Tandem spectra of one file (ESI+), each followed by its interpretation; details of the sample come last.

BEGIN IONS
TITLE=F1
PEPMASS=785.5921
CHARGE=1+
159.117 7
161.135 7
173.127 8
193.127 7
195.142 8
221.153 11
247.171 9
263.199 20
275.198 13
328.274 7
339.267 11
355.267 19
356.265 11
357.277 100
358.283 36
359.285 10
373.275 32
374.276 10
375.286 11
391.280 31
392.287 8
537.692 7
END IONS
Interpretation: Ion formula C48H81O8+; adduct and structure open. Estimated probability 0.97. RT = 5.7 min

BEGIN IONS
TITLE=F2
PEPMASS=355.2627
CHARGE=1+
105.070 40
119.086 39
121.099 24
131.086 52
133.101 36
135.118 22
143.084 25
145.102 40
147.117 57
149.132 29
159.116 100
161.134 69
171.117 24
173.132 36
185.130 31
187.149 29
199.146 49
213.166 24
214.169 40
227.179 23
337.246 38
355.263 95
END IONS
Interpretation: Fragment formulas: 199.146 C15H19+, 159.116 C12H15+, 147.117 C11H15+, 131.086 C10H11+. Ion formula C24H35O2+; adduct and structure open. Class: Steroids and steroid derivatives. Possibly formed in the source. Estimated probability 0.99. RT = 5.0 min

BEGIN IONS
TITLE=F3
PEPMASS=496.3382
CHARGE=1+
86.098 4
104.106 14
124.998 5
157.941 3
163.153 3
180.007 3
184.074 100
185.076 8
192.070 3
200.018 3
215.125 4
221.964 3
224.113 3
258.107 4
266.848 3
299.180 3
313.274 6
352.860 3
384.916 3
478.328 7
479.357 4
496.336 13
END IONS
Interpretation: Fragments are those of a lysophosphatidylcholine. Mass fits LPC 16:0, C24H50NO7P, as [M+H]+. RT = 6.7 min

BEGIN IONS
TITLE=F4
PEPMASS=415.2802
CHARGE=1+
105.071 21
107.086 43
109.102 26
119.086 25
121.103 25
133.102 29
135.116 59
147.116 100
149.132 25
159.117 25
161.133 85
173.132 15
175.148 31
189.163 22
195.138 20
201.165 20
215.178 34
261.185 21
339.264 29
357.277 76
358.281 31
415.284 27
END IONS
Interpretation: ChenoDeoxyCholic acid, CC(CCC(=O)O)C1CCC2C3C(O)CC4CC(O)CCC4(C)C3CCC12C or a close isomer (C24H40O4, [M+Na]+). Class: Steroids and steroid derivatives. Estimated probability 0.90. RT = 5.6 min.
Possible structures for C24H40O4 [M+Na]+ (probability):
  Deoxycholic acid, CC(CCC(=O)O)C1CCC2C3CCC4CC(O)CCC4(C)C3CC(O)C12C, p=30%
  ChenoDeoxyCholic acid, CC(CCC(=O)O)C1CCC2C3C(O)CC4CC(O)CCC4(C)C3CCC12C, p=6%
  CC(CCC(=O)O)C1CCC2C3CCC4CC(O)CCC4(C)C3C(O)CC12C, p=5%
  Hyodeoxycholic acid, CC(CCC(=O)O)C1CCC2C3CC(O)C4CC(O)CCC4(C)C3CCC12C, p=3%
  other, p=56%

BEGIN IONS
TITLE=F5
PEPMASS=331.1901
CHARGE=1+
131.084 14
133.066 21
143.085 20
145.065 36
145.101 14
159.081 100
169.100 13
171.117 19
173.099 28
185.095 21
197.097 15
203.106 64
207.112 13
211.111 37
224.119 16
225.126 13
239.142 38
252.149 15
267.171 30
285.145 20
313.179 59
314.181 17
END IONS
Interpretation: Fragment formulas: 313.179 C20H25O3+, 239.142 C17H19O+, 203.106 C13H15O2+, 159.081 C11H11O+. Ion formula C20H27O4+; adduct and structure open. Class: Prenol lipids. Estimated probability 1.00. RT = 5.2 min

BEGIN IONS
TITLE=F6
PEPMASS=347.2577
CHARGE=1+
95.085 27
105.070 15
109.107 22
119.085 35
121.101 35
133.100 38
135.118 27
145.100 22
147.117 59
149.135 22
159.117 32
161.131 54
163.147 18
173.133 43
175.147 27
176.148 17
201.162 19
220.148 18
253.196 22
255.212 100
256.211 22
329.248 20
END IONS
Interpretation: Ion formula C22H35O3+; adduct and structure open. Class: Steroids and steroid derivatives. Estimated probability 1.00. RT = 5.1 min

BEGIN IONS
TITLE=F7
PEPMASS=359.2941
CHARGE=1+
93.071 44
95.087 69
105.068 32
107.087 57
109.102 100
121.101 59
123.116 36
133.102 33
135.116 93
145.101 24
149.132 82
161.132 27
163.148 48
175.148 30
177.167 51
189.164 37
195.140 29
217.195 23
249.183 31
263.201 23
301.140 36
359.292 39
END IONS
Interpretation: Ion formula C24H39O2+; adduct and structure open. Class: Steroids and steroid derivatives. Estimated probability 1.00. RT = 7.3 min

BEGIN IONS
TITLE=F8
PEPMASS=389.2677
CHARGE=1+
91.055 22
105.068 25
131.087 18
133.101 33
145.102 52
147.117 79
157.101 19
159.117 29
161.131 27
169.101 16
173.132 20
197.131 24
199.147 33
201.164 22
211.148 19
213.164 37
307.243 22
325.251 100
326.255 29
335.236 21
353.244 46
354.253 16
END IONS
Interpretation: Main product ions: 353.244 C24H33O2+, 325.251 C23H33O+, 213.164 C16H21+, 199.147 C15H19+, 147.117 C11H15+, 145.102 C11H13+. Ion formula C24H37O4+; adduct and structure open. Class: Steroids and steroid derivatives. Estimated probability 1.00. RT = 6.0 min

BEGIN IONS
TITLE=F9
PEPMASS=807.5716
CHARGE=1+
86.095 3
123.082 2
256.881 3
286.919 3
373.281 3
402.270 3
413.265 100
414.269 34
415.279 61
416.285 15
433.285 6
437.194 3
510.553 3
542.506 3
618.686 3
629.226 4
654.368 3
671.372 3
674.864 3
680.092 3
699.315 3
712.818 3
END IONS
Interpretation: Ion formula C48H80NaO8+; adduct and structure open. Class: Steroids and steroid derivatives. Estimated probability 1.00. RT = 6.3 min

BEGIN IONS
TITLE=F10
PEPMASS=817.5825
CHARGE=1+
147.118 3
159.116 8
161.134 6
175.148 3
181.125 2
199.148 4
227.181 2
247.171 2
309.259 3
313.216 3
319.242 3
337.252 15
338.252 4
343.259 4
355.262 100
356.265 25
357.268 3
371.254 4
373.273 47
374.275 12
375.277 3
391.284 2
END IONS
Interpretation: Ion formula C48H81O10+; adduct and structure open. Class: Steroids and steroid derivatives. Estimated probability 1.00. RT = 5.0 min.
Possible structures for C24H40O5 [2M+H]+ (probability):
  cholic acid, CC(CCC(=O)O)C1CCC2C3C(O)CC4CC(O)CCC4(C)C3CC(O)C12C, p=30%
  other, p=70%

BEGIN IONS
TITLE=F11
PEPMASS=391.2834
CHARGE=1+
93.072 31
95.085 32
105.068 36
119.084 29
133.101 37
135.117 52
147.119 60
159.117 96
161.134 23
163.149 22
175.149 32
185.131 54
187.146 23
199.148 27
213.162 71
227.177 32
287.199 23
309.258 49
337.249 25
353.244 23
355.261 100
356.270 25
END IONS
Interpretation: Ion formula C24H39O4+; adduct and structure open. Class: Steroids and steroid derivatives. Estimated probability 1.00. RT = 4.9 min

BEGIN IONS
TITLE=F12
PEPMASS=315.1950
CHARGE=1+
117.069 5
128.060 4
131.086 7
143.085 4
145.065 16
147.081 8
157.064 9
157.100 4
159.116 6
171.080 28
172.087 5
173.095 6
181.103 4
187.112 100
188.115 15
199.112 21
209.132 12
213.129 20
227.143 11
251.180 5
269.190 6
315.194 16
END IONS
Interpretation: Fragment formulas: 199.112 C14H15O+, 187.112 C13H15O+, 171.080 C12H11O+. Level 2: 1,4a-dimethyl-9-oxo-7-propan-2-yl-3,4,10,10a-tetrahydro-2H-phenanthrene-1-carboxylic acid | C20H26O3 | [M+H]+ | CC(C)c1ccc2c(c1)C(=O)CC1C(C)(C(=O)O)CCCC21C. Compound class: Lipids and lipid-like molecules > Prenol lipids. RT = 6.6 min

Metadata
Organisms in the study include: Homo sapiens, Rattus norvegicus
Instrument: maXis
Preparation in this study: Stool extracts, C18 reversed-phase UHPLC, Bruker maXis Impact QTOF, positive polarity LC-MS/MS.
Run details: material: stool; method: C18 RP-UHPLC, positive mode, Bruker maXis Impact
Title: Global Stool Dataset - C18-LC-MS/MS Positive polarity
